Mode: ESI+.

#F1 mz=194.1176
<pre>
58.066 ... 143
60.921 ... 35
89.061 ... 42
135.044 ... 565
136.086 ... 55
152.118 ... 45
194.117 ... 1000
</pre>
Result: The ion is C11H16NO2+. tR 9.1 min.
Candidates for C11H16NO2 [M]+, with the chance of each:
(4-carboxyphenyl)methyl-trimethylazanium, C[N+](C)(C)Cc1ccc(C(=O)O)cc1 (41%)
something else (59%)
Assigned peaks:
194.117 precursor
135.044 C8H7O2+ loss of C3H9N
58.066 C3H8N+

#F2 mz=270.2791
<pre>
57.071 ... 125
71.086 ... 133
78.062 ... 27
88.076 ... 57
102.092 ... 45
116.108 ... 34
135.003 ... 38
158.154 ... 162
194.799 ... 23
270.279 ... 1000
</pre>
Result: C17H36NO+; most likely C17H35NO as [M+H]+. No structure assigned. tR 7.9 min.
Candidates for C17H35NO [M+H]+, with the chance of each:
N,N-bis(2-ethylhexyl)formamide, CCCCC(CC)CN(C=O)CC(CC)CCCC (28%)
N,N-dioctylformamide, CCCCCCCCN(C=O)CCCCCCCC (6%)
N-octylnonanamide, CCCCCCCCNC(=O)CCCCCCCC (4%)
something else (62%)
Assigned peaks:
270.279 precursor
158.154 C9H20NO+
116.108 C6H14NO+
102.092 C5H12NO+
88.076 C4H10NO+
71.086 C5H11+
57.071 C4H9+

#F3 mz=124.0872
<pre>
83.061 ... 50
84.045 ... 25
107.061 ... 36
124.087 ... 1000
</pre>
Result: The ion is C6H10N3+. Likely class: Diazines. tR 11.2 min.
Assigned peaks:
124.087 precursor
107.061 C6H7N2+ loss of NH3
83.061 C4H7N2+ loss of C2H3N

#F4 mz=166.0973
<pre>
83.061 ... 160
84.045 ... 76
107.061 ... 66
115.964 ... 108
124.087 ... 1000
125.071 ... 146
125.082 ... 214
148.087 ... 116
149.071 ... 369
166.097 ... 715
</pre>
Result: The ion is C8H12N3O+. tR 11.7 min.
Assigned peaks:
166.097 precursor
149.071 C8H9N2O+ loss of NH3
148.087 C8H10N3+ loss of H2O
125.071 C6H9N2O+ loss of C2H3N
124.087 C6H10N3+ loss of C2H2O
107.061 C6H7N2+ loss of C2H5NO
84.045 C4H6NO+ loss of C4H6N2
83.061 C4H7N2+ loss of C4H5NO

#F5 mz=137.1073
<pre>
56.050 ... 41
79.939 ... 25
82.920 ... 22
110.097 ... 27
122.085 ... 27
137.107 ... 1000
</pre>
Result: C8H13N2+; most likely C8H12N2 as [M+H]+. No structure assigned. tR 11.7 min.
Candidates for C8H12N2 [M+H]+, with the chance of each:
N#CCN1C=CCCCC1 (in silico) (9%)
N,n-dimethyl-1,4-phenylenediamine, CN(C)c1ccc(N)cc1 (8%)
1-ethenylpiperidine-2-carbonitrile, C=CN1CCCCC1C#N (5%)
something else (78%)
Assigned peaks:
137.107 precursor
122.085 C7H10N2+•
110.097 C7H12N+ loss of HCN
56.050 C3H6N+ loss of C5H7N

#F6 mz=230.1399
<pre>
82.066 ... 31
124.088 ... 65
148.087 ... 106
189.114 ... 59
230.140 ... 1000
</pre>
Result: The ion is C12H16N5+. tR 8.5 min.
Assigned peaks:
230.140 precursor
189.114 C10H13N4+ loss of C2H3N
148.087 C8H10N3+ loss of C4H6N2
124.088 C6H10N3+
82.066 C5H8N+

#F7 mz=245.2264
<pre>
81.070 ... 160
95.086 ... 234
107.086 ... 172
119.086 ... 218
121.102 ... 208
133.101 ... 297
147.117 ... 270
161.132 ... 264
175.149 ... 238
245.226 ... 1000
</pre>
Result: The ion is C18H29+. tR 7.9 min.
Assigned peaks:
245.226 precursor
175.149 C13H19+ loss of C5H10
161.132 C12H17+ loss of C6H12
147.117 C11H15+ loss of C7H14
133.101 C10H13+
121.102 C9H13+
119.086 C9H11+
107.086 C8H11+
95.086 C7H11+
81.070 C6H9+

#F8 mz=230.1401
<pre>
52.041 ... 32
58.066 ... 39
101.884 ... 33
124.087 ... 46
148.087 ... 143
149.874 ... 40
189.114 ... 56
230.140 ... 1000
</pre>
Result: The ion is C12H16N5+. tR 9.0 min.
Assigned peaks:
230.140 precursor
189.114 C10H13N4+ loss of C2H3N
148.087 C8H10N3+ loss of C4H6N2
124.087 C6H10N3+
58.066 C3H8N+

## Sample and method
Organism or sample type: Rattus norvegicus
Acquired on: Q Exactive
Sleep: ad libitum
Latitude and longitude as deposited: 42.06 N, 87.67 W
Strain: Sprague Dawley
Treatment: prebiotic diet (GOS and polydextrose)
Material: blood plasma
Method: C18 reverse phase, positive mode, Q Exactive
Time: time point 4
Extract: methanol-water methanol-water (4:1)
Project: ONR Primary - Stool and Plasma
Repository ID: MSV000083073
